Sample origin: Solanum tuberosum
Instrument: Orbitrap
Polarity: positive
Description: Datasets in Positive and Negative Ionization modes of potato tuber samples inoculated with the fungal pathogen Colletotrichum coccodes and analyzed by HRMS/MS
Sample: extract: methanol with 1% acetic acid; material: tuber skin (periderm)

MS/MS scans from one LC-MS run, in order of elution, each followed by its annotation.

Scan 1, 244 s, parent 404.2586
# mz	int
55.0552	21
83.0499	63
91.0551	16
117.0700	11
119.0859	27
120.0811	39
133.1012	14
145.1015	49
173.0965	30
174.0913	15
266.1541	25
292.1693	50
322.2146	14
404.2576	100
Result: The ion is C27H34NO2+. Possibly formed in the source.
Assigned peaks: 55.0552: C4H7+; 83.0499: C5H7O+; 91.0551: C7H7+; 117.0700: C9H9+; 119.0859: C9H11+; 120.0811: C8H10N+; 133.1012: C10H13+; 145.1015: C11H13+; 173.0965: C12H13O+; 174.0913: C11H12NO+; 266.1541: C18H20NO+; 292.1693: C20H22NO+; 404.2576: precursor

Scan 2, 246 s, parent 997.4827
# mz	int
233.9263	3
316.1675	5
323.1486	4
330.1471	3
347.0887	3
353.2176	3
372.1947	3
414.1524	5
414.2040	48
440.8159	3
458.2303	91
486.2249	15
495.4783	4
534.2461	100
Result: Not annotated.

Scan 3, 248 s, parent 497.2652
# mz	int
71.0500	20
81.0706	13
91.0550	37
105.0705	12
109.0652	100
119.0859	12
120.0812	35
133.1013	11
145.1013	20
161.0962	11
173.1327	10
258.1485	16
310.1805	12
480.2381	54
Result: Ion C28H37N2O6+, likely [M+NH4]+ of C28H33NO6; structure open.
Structure candidates for C28H33NO6 [M+NH4]+, most likely first: 0.28 CC1C=COC(=O)OC23C(O)=NC(Cc4ccccc4)C2C(C)C2(C)OC2C3C=CCC(C)C1=O; 0.72 something else
Assigned peaks: 71.0500: C4H7O+; 81.0706: C6H9+; 91.0550: C7H7+; 105.0705: C8H9+; 109.0652: C7H9O+; 119.0859: C9H11+; 120.0812: C8H10N+; 133.1013: C10H13+; 145.1013: C11H13+; 161.0962: C11H13O+; 173.1327: C13H17+; 258.1485: C16H20NO2+; 310.1805: C20H24NO2+; 480.2381: C28H34NO6+

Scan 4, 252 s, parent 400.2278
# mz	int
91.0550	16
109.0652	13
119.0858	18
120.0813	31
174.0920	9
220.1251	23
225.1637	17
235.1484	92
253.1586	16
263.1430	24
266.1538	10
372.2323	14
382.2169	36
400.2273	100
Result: The ion is C27H30NO2+.
Assigned peaks: 91.0550: C7H7+; 109.0652: C7H9O+; 119.0858: C9H11+; 120.0813: C8H10N+; 174.0920: C11H12NO+; 220.1251: C17H16+•; 225.1637: C17H21+; 235.1484: C18H19+; 253.1586: C18H21O+; 263.1430: C19H19O+; 266.1538: C18H20NO+; 372.2323: C26H30NO+; 382.2169: C27H28NO+; 400.2273: precursor

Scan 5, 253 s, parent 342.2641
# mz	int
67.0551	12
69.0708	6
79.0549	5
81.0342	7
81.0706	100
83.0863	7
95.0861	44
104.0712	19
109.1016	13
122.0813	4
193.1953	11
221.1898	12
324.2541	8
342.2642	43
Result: The ion is C19H36NO4+.
Assigned peaks: 67.0551: C5H7+; 69.0708: C5H9+; 79.0549: C6H7+; 81.0342: C5H5O+; 81.0706: C6H9+; 83.0863: C6H11+; 95.0861: C7H11+; 104.0712: C4H10NO2+; 109.1016: C8H13+; 122.0813: C4H12NO3+; 193.1953: C14H25+; 221.1898: C15H25O+; 324.2541: C19H34NO3+; 342.2642: precursor

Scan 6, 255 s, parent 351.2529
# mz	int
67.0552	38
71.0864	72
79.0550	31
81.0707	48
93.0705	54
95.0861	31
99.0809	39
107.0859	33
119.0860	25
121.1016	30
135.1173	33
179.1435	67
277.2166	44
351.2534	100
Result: The ion is C21H35O4+.
Assigned peaks: 67.0552: C5H7+; 71.0864: C5H11+; 79.0550: C6H7+; 81.0707: C6H9+; 93.0705: C7H9+; 95.0861: C7H11+; 99.0809: C6H11O+; 107.0859: C8H11+; 119.0860: C9H11+; 121.1016: C9H13+; 135.1173: C10H15+; 179.1435: C12H19O+; 277.2166: C18H29O2+; 351.2534: precursor

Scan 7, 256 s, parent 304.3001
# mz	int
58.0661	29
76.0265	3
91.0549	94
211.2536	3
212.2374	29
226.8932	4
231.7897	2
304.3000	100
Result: The ion is C21H38N+. Likely class: Benzene and substituted derivatives.
Assigned peaks: 58.0661: C3H8N+; 91.0549: C7H7+; 212.2374: C14H30N+; 304.3000: precursor

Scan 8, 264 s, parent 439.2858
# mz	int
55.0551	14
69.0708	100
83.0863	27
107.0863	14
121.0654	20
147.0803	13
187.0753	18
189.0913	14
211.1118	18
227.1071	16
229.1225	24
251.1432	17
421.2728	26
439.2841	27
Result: The ion is C28H39O4+.
Assigned peaks: 55.0551: C4H7+; 69.0708: C5H9+; 83.0863: C6H11+; 107.0863: C8H11+; 121.0654: C8H9O+; 147.0803: C10H11O+; 187.0753: C12H11O2+; 189.0913: C12H13O2+; 211.1118: C15H15O+; 227.1071: C15H15O2+; 229.1225: C15H17O2+; 251.1432: C18H19O+; 421.2728: C28H37O3+; 439.2841: precursor

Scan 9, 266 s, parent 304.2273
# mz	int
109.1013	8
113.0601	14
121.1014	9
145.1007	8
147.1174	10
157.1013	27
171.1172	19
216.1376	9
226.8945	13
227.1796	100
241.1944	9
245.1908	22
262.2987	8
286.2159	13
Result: The ion is C19H30NO2+.
Assigned peaks: 109.1013: C8H13+; 113.0601: C6H9O2+; 121.1014: C9H13+; 145.1007: C11H13+; 147.1174: C11H15+; 157.1013: C12H13+; 171.1172: C13H15+; 216.1376: C14H18NO+; 227.1796: C17H23+; 241.1944: C18H25+; 245.1908: C17H25O+; 286.2159: C19H28NO+

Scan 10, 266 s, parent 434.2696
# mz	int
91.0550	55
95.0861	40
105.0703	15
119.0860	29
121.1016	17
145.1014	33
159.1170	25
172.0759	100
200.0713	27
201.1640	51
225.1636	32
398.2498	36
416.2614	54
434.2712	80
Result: The ion is C28H36NO3+.
Assigned peaks: 91.0550: C7H7+; 95.0861: C7H11+; 105.0703: C8H9+; 119.0860: C9H11+; 121.1016: C9H13+; 145.1014: C11H13+; 159.1170: C12H15+; 172.0759: C11H10NO+; 200.0713: C12H10NO2+; 201.1640: C15H21+; 225.1636: C17H21+; 398.2498: C28H32NO+; 416.2614: C28H34NO2+; 434.2712: precursor

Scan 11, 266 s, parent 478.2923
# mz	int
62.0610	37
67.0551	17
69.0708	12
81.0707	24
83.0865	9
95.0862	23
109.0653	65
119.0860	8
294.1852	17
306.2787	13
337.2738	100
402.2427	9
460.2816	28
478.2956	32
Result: Lipid: LPE 18:2 (C23H44NO7P, [M+H]+). Double-bond position and branching are not determined.
Assigned peaks: 62.0610: C2H8NO+; 67.0551: C5H7+; 69.0708: C5H9+; 81.0707: C6H9+; 83.0865: C6H11+; 95.0862: C7H11+; 109.0653: C7H9O+; 119.0860: C9H11+; 294.1852: C13H29NO4P+; 306.2787: C20H36NO+; 337.2738: C21H37O3+; 402.2427: C20H37NO5P+; 460.2816: C23H43NO6P+; 478.2956: precursor

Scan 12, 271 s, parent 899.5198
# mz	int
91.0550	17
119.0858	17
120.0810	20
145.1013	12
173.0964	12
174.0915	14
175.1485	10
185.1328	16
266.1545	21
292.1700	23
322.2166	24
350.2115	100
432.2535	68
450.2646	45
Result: The ion is C56H71N2O8+.
Assigned peaks: 91.0550: C7H7+; 119.0858: C9H11+; 120.0810: C8H10N+; 145.1013: C11H13+; 173.0964: C12H13O+; 174.0915: C11H12NO+; 175.1485: C13H19+; 185.1328: C14H17+; 266.1545: C18H20NO+; 292.1700: C20H22NO+; 322.2166: C22H28NO+; 350.2115: C23H28NO2+; 432.2535: C28H34NO3+; 450.2646: C28H36NO4+

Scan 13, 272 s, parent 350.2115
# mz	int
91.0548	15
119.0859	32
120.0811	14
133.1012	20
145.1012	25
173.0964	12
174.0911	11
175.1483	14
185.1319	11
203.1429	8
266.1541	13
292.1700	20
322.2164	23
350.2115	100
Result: The ion is C23H28NO2+.
Assigned peaks: 91.0548: C7H7+; 119.0859: C9H11+; 120.0811: C8H10N+; 133.1012: C10H13+; 145.1012: C11H13+; 173.0964: C12H13O+; 174.0911: C11H12NO+; 175.1483: C13H19+; 185.1319: C14H17+; 203.1429: C14H19O+; 266.1541: C18H20NO+; 292.1700: C20H22NO+; 322.2164: C22H28NO+; 350.2115: precursor

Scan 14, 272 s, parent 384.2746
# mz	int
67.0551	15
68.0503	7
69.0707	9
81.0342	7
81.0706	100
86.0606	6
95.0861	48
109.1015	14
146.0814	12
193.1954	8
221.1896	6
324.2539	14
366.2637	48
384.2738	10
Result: Ion C21H38NO5+, likely [M+H]+ of C21H37NO5; structure open.
Assigned peaks: 67.0551: C5H7+; 68.0503: C4H6N+; 69.0707: C5H9+; 81.0342: C5H5O+; 81.0706: C6H9+; 86.0606: C4H8NO+; 95.0861: C7H11+; 109.1015: C8H13+; 146.0814: C6H12NO3+; 193.1954: C14H25+; 221.1896: C15H25O+; 324.2539: C19H34NO3+; 366.2637: C21H36NO4+; 384.2738: precursor

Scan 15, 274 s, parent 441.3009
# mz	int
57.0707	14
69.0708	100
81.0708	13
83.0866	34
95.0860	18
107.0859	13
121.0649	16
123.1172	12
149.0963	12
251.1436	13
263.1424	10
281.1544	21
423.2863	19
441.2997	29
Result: The ion is C28H41O4+.
Assigned peaks: 57.0707: C4H9+; 69.0708: C5H9+; 81.0708: C6H9+; 83.0866: C6H11+; 95.0860: C7H11+; 107.0859: C8H11+; 121.0649: C8H9O+; 123.1172: C9H15+; 149.0963: C10H13O+; 251.1436: C18H19O+; 281.1544: C19H21O2+; 441.2997: precursor

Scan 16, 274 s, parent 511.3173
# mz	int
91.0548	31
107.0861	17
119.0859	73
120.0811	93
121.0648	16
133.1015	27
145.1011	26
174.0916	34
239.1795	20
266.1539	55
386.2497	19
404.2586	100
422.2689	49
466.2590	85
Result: The ion is C30H43N2O5+.
Assigned peaks: 91.0548: C7H7+; 107.0861: C8H11+; 119.0859: C9H11+; 120.0811: C8H10N+; 121.0648: C8H9O+; 133.1015: C10H13+; 145.1011: C11H13+; 174.0916: C11H12NO+; 239.1795: C18H23+; 266.1539: C18H20NO+; 386.2497: C27H32NO+; 404.2586: C27H34NO2+; 422.2689: C27H36NO3+; 466.2590: C28H36NO5+

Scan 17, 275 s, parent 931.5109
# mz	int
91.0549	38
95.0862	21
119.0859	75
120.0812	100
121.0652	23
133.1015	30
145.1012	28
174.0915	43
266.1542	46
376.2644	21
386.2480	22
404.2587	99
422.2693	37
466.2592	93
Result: The ion is C56H71N2O10+. Another ion of the same compound would help confirm this.
Assigned peaks: 91.0549: C7H7+; 95.0862: C7H11+; 119.0859: C9H11+; 120.0812: C8H10N+; 121.0652: C8H9O+; 133.1015: C10H13+; 145.1012: C11H13+; 174.0915: C11H12NO+; 266.1542: C18H20NO+; 376.2644: C26H34NO+; 386.2480: C27H32NO+; 404.2587: C27H34NO2+; 422.2693: C27H36NO3+; 466.2592: C28H36NO5+

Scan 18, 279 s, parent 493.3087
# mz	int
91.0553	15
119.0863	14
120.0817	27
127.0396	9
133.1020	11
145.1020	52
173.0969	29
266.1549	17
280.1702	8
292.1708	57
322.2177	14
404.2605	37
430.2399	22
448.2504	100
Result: The ion is C30H41N2O4+.
Assigned peaks: 91.0553: C7H7+; 119.0863: C9H11+; 120.0817: C8H10N+; 127.0396: C6H7O3+; 133.1020: C10H13+; 145.1020: C11H13+; 173.0969: C12H13O+; 266.1549: C18H20NO+; 280.1702: C19H22NO+; 292.1708: C20H22NO+; 322.2177: C22H28NO+; 404.2605: C27H34NO2+; 430.2399: C28H32NO3+; 448.2504: C28H34NO4+

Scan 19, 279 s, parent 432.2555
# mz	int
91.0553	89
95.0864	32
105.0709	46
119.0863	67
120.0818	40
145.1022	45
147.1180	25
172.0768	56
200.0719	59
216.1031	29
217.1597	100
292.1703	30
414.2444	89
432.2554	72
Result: The ion is C28H34NO3+.
Assigned peaks: 91.0553: C7H7+; 95.0864: C7H11+; 105.0709: C8H9+; 119.0863: C9H11+; 120.0818: C8H10N+; 145.1022: C11H13+; 147.1180: C11H15+; 172.0768: C11H10NO+; 200.0719: C12H10NO2+; 216.1031: C13H14NO2+; 217.1597: C15H21O+; 292.1703: C20H22NO+; 414.2444: C28H32NO2+; 432.2554: precursor

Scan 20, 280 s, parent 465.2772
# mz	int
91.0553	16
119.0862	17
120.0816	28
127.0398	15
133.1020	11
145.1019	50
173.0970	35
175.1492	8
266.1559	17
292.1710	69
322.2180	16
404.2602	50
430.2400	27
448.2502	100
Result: The ion is C28H37N2O4+.
Structure candidates for C28H33NO4 [M+NH4]+, most likely first: 0.22 arthriniumnin A, CC1=CCC(=O)OC23C(=O)NC(Cc4ccccc4)C2C(C)C(C)=CC3C=CCC(C)C1=O; 0.78 something else
Assigned peaks: 91.0553: C7H7+; 119.0862: C9H11+; 120.0816: C8H10N+; 127.0398: C6H7O3+; 133.1020: C10H13+; 145.1019: C11H13+; 173.0970: C12H13O+; 175.1492: C13H19+; 266.1559: C18H20NO+; 292.1710: C20H22NO+; 322.2180: C22H28NO+; 404.2602: C27H34NO2+; 430.2400: C28H32NO3+; 448.2502: C28H34NO4+
